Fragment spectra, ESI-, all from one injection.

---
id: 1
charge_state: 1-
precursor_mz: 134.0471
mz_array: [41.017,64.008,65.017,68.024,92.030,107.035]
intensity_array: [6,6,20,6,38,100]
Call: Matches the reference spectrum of Adenine. Formula C5H5N5, ion [M-H]-, structure Nc1ncnc2[nH]cnc12. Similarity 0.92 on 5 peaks. tR 98 s.
Assigned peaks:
107.035 C4H3N4- loss of HCN

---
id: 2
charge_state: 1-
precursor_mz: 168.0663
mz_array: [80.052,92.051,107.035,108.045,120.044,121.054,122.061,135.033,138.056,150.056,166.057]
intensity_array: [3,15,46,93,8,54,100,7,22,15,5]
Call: C8H11NO3, seen as [M-H]-. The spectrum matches pyridoxine, Cc1ncc(CO)c(CO)c1O (MSI level 2). tR 104 s.
Assigned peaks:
80.052 C5H6N- loss of C3H4O3
92.051 C6H6N- loss of C2H4O3
108.045 C6H6NO- loss of C2H4O2
122.061 C7H8NO- loss of CH2O2
138.056 C7H8NO2- loss of CH2O
150.056 C8H8NO2- loss of H2O

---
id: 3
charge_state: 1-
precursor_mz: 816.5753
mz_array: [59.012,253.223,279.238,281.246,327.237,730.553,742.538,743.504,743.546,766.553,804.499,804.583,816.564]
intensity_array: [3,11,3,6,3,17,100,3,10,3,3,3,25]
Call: The ion is C44H83NO10P-. tR 113 s.
Assigned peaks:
281.246 C18H33O2-
742.538 C41H77NO8P- loss of C3H6O2

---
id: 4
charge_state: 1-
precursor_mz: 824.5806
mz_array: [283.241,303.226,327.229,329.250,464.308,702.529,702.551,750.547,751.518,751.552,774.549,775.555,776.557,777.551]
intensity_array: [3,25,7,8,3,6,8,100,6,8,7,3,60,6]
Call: The ion is C46H83NO9P-. tR 140 s.
Assigned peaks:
327.229 C15H36O5P-
329.250 C22H33O2-
776.557 C45H79NO7P- loss of CH4O2

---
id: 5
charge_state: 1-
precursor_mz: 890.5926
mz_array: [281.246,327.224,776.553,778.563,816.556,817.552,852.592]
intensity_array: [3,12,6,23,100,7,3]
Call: C50H85NO10P-; most likely C48H82NO8P as [M+CH3COO]-. No structure assigned. Class: Glycerophospholipids. tR 140 s.

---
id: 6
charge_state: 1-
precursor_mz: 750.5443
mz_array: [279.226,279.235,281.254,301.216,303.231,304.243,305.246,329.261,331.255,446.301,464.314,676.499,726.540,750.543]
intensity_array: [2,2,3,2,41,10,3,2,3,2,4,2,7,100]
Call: [M-H]- of C43H78NO7P. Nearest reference: PE O-38:5; the fit is partial. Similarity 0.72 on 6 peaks. Possibly an in-source product of scan 4. tR 140 s.
Assigned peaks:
303.231 C20H31O2-
446.301 C23H45NO5P-
464.314 C23H47NO6P-
750.543 precursor

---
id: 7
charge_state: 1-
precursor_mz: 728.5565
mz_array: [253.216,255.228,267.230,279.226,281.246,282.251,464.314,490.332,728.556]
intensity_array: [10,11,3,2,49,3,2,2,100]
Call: The ion is C41H79NO7P-. Class: Glycerophospholipids. tR 142 s.
Assigned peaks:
253.216 C16H29O2-
281.246 C18H33O2-
464.314 C23H47NO6P-
728.556 precursor

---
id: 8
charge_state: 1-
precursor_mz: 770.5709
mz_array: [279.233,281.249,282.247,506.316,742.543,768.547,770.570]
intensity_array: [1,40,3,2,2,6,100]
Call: C43H81NO8P-; most likely C43H82NO8P as [M-H]-. No structure assigned. Class: Glycerophospholipids. tR 144 s.
Assigned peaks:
281.249 C18H33O2-
742.543 C41H77NO8P- loss of C2H4
770.570 precursor

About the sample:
Species: Homo sapiens
Instrument: ABI Sciex 6600 TripleTOF
Preparation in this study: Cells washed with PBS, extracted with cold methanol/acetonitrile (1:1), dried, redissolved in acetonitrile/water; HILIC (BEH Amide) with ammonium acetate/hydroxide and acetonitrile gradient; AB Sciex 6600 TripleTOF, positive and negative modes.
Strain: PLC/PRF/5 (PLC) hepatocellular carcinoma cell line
Material: Cultured cells
Genotype: circLARP2 knockout
This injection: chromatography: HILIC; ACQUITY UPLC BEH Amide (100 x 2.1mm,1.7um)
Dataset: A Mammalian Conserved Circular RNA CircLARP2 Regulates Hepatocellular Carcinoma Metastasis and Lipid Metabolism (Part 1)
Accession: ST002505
